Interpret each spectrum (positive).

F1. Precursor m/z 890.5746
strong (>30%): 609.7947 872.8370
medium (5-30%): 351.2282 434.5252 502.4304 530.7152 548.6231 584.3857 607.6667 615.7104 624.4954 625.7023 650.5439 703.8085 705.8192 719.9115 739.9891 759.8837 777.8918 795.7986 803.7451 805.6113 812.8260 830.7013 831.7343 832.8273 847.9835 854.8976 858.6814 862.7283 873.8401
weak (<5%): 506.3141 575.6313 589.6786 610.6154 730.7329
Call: Unassigned. Retention time: 46.5 min.

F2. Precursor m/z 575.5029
strong (>30%): 95.0856 [C7H11+] 109.1012 [C8H13+] 575.5033 [precursor]
medium (5-30%): 93.0700 [C7H9+] 97.1013 [C7H13+] 107.0856 [C8H11+] 111.1170 [C8H15+] 119.0856 [C9H11+] 121.1013 [C9H13+] 123.1169 [C9H15+] 133.1013 [C10H13+] 135.1168 [C10H15+] 137.1324 [C10H17+] 147.1168 [C11H15+] 149.1326 [C11H17+] 161.1326 [C12H17+] 175.1479 [C13H19+] 239.2366 [C16H31O+] 245.2263 [C18H29+] 263.2366 [C18H31O+]
weak (<5%): 91.0545 [C7H7+] 99.0808 [C6H11O+] 105.0700 [C8H9+] 111.0806 [C7H11O+] 125.0964 [C8H13O+] 151.1478 [C11H19+] 153.1271 [C10H17O+] 163.1481 [C12H19+] 165.1640 189.1639 221.2262 [C16H29+] 313.2724
Call: Ion C37H67O4+, likely [M+H-H2O]+ of C37H68O5; structure open. Likely class: Glycerolipids. Retention time: 46.6 min.

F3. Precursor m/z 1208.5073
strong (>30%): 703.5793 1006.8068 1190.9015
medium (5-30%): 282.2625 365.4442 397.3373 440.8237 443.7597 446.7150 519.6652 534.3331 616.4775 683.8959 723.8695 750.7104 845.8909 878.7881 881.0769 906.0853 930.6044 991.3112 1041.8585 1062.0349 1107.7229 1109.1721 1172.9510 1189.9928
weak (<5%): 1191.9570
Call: No annotation. Retention time: 46.8 min.

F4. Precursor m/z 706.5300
strong (>30%): 184.0733 [C5H15NO4P+]
medium (5-30%): 185.0769 186.0775
Call: Ion C38H77NO8P+, likely [M+H]+ of C38H76NO8P; structure open. Likely class: Glycerophospholipids. Retention time: 46.9 min.

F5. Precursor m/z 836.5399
strong (>30%): 184.0732 [C5H15NO4P+]
medium (5-30%): 95.0855 [C7H11+] 185.0776 365.3055 [C23H41O3+] 651.5349 653.5106
weak (<5%): 91.0547 93.0700 109.1015 121.1010 123.1169 125.0001 169.1334
Call: Ion C46H79NO10P+, likely [M+H]+ of C46H78NO10P; structure open. Likely class: Glycerophospholipids. Retention time: 47.0 min.

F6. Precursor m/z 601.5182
strong (>30%): 95.0856 [C7H11+] 109.1012 [C8H13+] 601.5186 [precursor]
medium (5-30%): 91.0543 [C7H7+] 93.0701 [C7H9+] 97.1013 [C7H13+] 105.0701 [C8H9+] 107.0856 [C8H11+] 119.0856 [C9H11+] 121.1012 [C9H13+] 123.1168 [C9H15+] 131.0855 [C10H11+] 133.1012 [C10H13+] 135.1169 [C10H15+] 137.1325 [C10H17+] 147.1169 [C11H15+] 149.1323 [C11H17+] 161.1324 [C12H17+] 163.1481 [C12H19+] 239.2367 [C16H31O+] 289.2527 [C20H33O+]
weak (<5%): 111.1169 [C8H15+] 117.0699 [C9H9+] 145.1013 [C11H13+] 151.1483 [C11H19+] 159.1171 [C12H15+] 165.1637 [C12H21+] 173.1325 [C13H17+] 175.1479 [C13H19+] 177.1636 [C13H21+] 187.1474 [C14H19+] 189.1635 [C14H21+] 221.2251 [C16H29+] 263.2370 [C18H31O+] 265.2525 [C18H33O+] 271.2423 [C20H31+]
Call: Ion C39H69O4+, likely [M+H-H2O]+ of C39H70O5; structure open. Likely class: Glycerolipids. Retention time: 47.1 min.

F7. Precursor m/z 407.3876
strong (>30%): 95.0856 [C7H11+] 97.1013 [C7H13+] 109.1013 [C8H13+] 111.1170 [C8H15+] 113.0598 [C6H9O2+] 123.0806 [C8H11O+] 123.1168 [C9H15+] 137.0961 [C9H13O+] 137.1325 [C10H17+] 151.1481 [C11H19+] 155.1066 [C9H15O2+] 165.1637 [C12H21+] 389.3881
medium (5-30%): 109.0648 [C7H9O+] 111.0805 [C7H11O+] 121.1013 [C9H13+] 125.1325 [C9H17+] 127.0754 [C7H11O2+] 135.1172 [C10H15+] 141.0911 [C8H13O2+] 149.1327 [C11H17+] 151.1115 [C10H15O+] 165.1272 [C11H17O+] 169.1225 [C10H17O2+] 179.1430 [C12H19O+] 179.1793 [C13H23+] 183.1378 [C11H19O2+] 193.1584 [C13H21O+] 193.1949 [C14H25+] 197.1532 [C12H21O2+] 207.1740 [C14H23O+] 207.2108 [C15H27+] 211.1691 [C13H23O2+] 221.1905 [C15H25O+] 225.1841 [C14H25O2+] 361.3836 [C26H49+ (loss of CH2O2)]
Call: Ion C27H51O2+, likely [M+H]+ of C27H50O2; structure open. Retention time: 47.1 min.
Possible structures for C27H50O2 [M+H]+ (probability): 7% CCCCCCCCCCCCCCCCCCCCCCC1=CC(C)OC1=O (in silico); 93% other

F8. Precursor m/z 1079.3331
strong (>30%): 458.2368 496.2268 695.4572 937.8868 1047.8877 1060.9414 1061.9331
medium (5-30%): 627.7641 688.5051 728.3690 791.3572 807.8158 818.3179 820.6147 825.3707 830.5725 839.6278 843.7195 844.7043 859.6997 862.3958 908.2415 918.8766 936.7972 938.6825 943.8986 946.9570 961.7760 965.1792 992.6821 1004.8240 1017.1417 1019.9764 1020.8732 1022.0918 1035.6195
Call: Unknown. Retention time: 47.3 min.

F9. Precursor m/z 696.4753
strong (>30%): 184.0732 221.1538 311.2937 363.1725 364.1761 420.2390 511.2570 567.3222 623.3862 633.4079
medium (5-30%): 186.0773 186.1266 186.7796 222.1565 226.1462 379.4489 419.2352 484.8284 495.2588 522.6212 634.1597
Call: Not annotated. Retention time: 47.9 min.

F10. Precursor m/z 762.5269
strong (>30%): 184.0735 577.5192 [C37H69O4+] 621.4883 [C34H70O7P+]
medium (5-30%): 91.0545 [C7H7+] 93.0702 [C7H9+] 95.0858 [C7H11+] 97.1014 [C7H13+] 105.0702 [C8H9+] 107.0858 [C8H11+] 109.1014 [C8H13+] 111.1170 [C8H15+] 117.0701 [C9H9+] 119.0857 [C9H11+] 121.1014 [C9H13+] 123.1170 [C9H15+] 131.0857 [C10H11+] 133.1015 [C10H13+] 135.1171 [C10H15+] 137.1326 [C10H17+] 145.1014 [C11H13+] 149.1328 [C11H17+] 159.1172 [C12H15+] 237.2216 [C16H29O+] 239.2371 [C16H31O+] 265.2532 [C18H33O+] 311.2587 [C19H35O3+] 354.2797
weak (<5%): 143.0858 [C11H11+] 147.1170 157.1015 173.1327 201.1637 219.2112 [C16H27+] 313.2739 [C19H37O3+] 339.2901 385.2745
Call: Lipid: PS 34:1 (C40H76NO10P, [M+H]+). Retention time: 48.4 min.

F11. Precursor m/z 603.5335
strong (>30%): 95.0858 [C7H11+] 97.1014 [C7H13+] 109.1014 [C8H13+] 121.1014 [C9H13+] 135.1171 [C10H15+] 149.1326 [C11H17+] 265.2529 [C18H33O+] 603.5346 [precursor]
medium (5-30%): 93.0701 [C7H9+] 107.0859 [C8H11+] 111.0807 [C7H11O+] 111.1171 [C8H15+] 123.1171 [C9H15+] 137.1326 [C10H17+] 151.1484 [C11H19+] 153.1275 [C10H17O+] 163.1482 [C12H19+] 165.1637 [C12H21+] 247.2422 [C18H31+]
weak (<5%): 99.0808 113.0963 [C7H13O+] 125.1326 [C9H17+] 139.1117 167.1428 177.1642 [C13H21+]
Call: Ion C39H71O4+, likely [M+H-H2O]+ of C39H72O5; structure open. Likely class: Glycerolipids. Retention time: 48.4 min.

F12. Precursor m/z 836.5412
strong (>30%): 651.5338
medium (5-30%): 91.0544 [C7H7+] 93.0700 [C7H9+] 95.0857 [C7H11+] 97.1013 [C7H13+] 105.0700 [C8H9+] 109.1012 [C8H13+] 117.0701 [C9H9+] 119.0856 [C9H11+] 131.0854 [C10H11+] 133.1010 [C10H13+] 145.1011 [C11H13+] 184.0731 341.3051 [C21H41O3+] 354.3018 [C21H40NO3+] 385.2744
weak (<5%): 107.0856 [C8H11+] 121.1009 123.1168 [C9H15+] 129.0700 143.0848 155.0108 157.1010 159.1169 [C12H15+] 161.1331 201.1636 [C15H21+] 267.2675 [C18H35O+] 398.2711
Call: Fragments are those of a phosphatidylserine. Mass fits PS 40:6, C46H78NO10P, as [M+H]+. Retention time: 48.5 min.

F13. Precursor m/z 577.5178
strong (>30%): 95.0857 [C7H11+] 109.1014 [C8H13+] 577.5191 [precursor]
medium (5-30%): 97.1014 [C7H13+] 111.1171 [C8H15+] 121.1014 [C9H13+] 123.1170 [C9H15+] 135.1170 [C10H15+] 137.1326 [C10H17+] 149.1327 [C11H17+] 151.1484 [C11H19+] 239.2371 [C16H31O+] 247.2422 [C18H31+] 265.2529 [C18H33O+]
weak (<5%): 93.0702 [C7H9+] 99.0808 107.0857 [C8H11+] 111.0805 113.0963 [C7H13O+] 125.1328 [C9H17+] 163.1486 [C12H19+] 165.1638 [C12H21+] 177.1635 221.2263 [C16H29+]
Call: The ion is C37H69O4+. Likely class: Glycerolipids. Retention time: 48.5 min.

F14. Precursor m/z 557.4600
strong (>30%): 95.0857 [C7H11+] 109.1014 [C8H13+] 137.0962 [C9H13O+] 191.1430 [C13H19O+] 283.2060 [C20H27O+] 557.4558 [precursor]
medium (5-30%): 93.0701 [C7H9+] 95.0494 [C6H7O+] 97.1012 [C7H13+] 107.0857 [C8H11+] 109.0650 [C7H9O+] 119.0857 [C9H11+] 121.1014 [C9H13+] 123.0807 [C8H11O+] 123.1170 [C9H15+] 135.0806 [C9H11O+] 135.1171 [C10H15+] 145.1013 [C11H13+] 159.0801 [C11H11O+] 163.1119 [C11H15O+] 171.1169 [C13H15+] 177.1277 [C12H17O+] 205.1584 [C14H21O+] 213.1279 [C15H17O+] 227.1428 [C16H19O+] 239.2370 [C16H31O+] 301.2171 [C20H29O2+] 539.4456 [C36H59O3+ (loss of H2O)]
weak (<5%): 137.1323 [C10H17+] 157.1014 [C12H13+] 161.1335 173.1322 [C13H17+] 185.1326 [C14H17+] 195.1155 215.1423 241.1968 [C18H25+]
Call: The ion is C36H61O4+. Retention time: 48.9 min.

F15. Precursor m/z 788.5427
strong (>30%): 184.0732 603.5341 [C39H71O4+]
medium (5-30%): 95.0856 [C7H11+] 109.1012 [C8H13+] 121.1012 [C9H13+] 135.1169 [C10H15+] 265.2526 [C18H33O+] 339.2895 [C21H39O3+] 352.2849 [C21H38NO3+]
weak (<5%): 97.1013 [C7H13+] 111.1171 123.1170 185.0768 247.2419
Call: Lipid: PS 36:2 (C42H78NO10P, [M+H]+). Retention time: 49.3 min.

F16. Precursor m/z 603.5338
strong (>30%): 95.0856 [C7H11+] 109.1012 [C8H13+] 603.5339 [precursor]
medium (5-30%): 93.0700 [C7H9+] 97.1012 [C7H13+] 107.0856 [C8H11+] 111.1169 [C8H15+] 121.1012 [C9H13+] 123.1169 [C9H15+] 133.1013 [C10H13+] 135.1169 [C10H15+] 137.1325 [C10H17+] 149.1324 [C11H17+] 151.1481 [C11H19+] 161.1324 [C12H17+] 263.2364 [C18H31O+] 265.2525 [C18H33O+]
weak (<5%): 91.0545 [C7H7+] 105.0700 [C8H9+] 111.0805 119.0856 [C9H11+] 147.1171 [C11H15+] 153.1271 [C10H17O+] 163.1479 [C12H19+] 165.1636 [C12H21+] 175.1484 [C13H19+] 177.1642 245.2258 [C18H29+] 247.2420 [C18H31+] 267.2685 [C18H35O+]
Call: Ion C39H71O4+, likely [M+H-H2O]+ of C39H72O5; structure open. Likely class: Glycerolipids. Retention time: 49.5 min.

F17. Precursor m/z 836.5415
strong (>30%): 651.5325
medium (5-30%): 91.0543 [C7H7+] 93.0701 [C7H9+] 95.0856 [C7H11+] 97.1010 [C7H13+] 105.0700 [C8H9+] 107.0855 [C8H11+] 109.1011 [C8H13+] 117.0701 [C9H9+] 119.0856 [C9H11+] 121.1009 [C9H13+] 123.1167 [C9H15+] 131.0855 [C10H11+] 145.1010 [C11H13+] 155.0105 [C3H8O5P+] 184.0729 207.9982 267.2677 [C18H35O+] 341.3051 [C21H41O3+] 354.3004 [C21H40NO3+] 385.2747
weak (<5%): 129.0700 [C10H9+] 133.1014 [C10H13+] 143.0859 [C11H11+] 147.1161 159.1155 161.1314 [C12H17+] 183.1175 185.1339 201.1627 [C15H21+] 398.2689
Call: [M+H]+ of PS 40:6, C46H78NO10P (rule-based lipid annotation). Retention time: 49.5 min.

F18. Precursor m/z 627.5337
strong (>30%): 95.0857 [C7H11+] 119.0857 [C9H11+] 341.3054 [C21H41O3+] 627.5344 [precursor]
medium (5-30%): 91.0545 [C7H7+] 93.0701 [C7H9+] 97.1013 [C7H13+] 105.0701 [C8H9+] 107.0857 [C8H11+] 109.1013 [C8H13+] 111.1170 [C8H15+] 117.0698 [C9H9+] 121.1013 [C9H13+] 123.1169 [C9H15+] 131.0856 [C10H11+] 133.1013 [C10H13+] 137.1326 [C10H17+] 145.1013 [C11H13+] 147.1170 [C11H15+] 157.1014 [C12H13+] 161.1323 [C12H17+] 171.1169 [C13H15+] 203.1793 [C15H23+] 267.2678 [C18H35O+] 269.2262 [C20H29+] 395.3157 [C24H43O4+]
weak (<5%): 97.0648 123.0805 [C8H11O+] 129.0698 [C10H9+] 135.1172 [C10H15+] 143.0854 149.1329 159.1166 [C12H15+] 175.1483 [C13H19+] 185.1321 [C14H17+]
Call: Ion C41H71O4+, likely [M+H-H2O]+ of C41H72O5; structure open. Likely class: Glycerolipids. Retention time: 49.6 min.

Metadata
Organism or sample type: Mus musculus; MERS coronavirus
Acquired on: LTQ Orbitrap Velos
Run details: strain: C57BL/6J-hDPP4; treatment: icMERS-CoV MA1 infection, 5x10^4 pfu; time: day 2; dose: 5x10^4 pfu; method: lipidomics LC-MS/MS positive mode, LTQ Orbitrap Velos, HSS T3; material: lung
Dataset: Mouse lung lipidome response to an icMERS coronavirus MM001
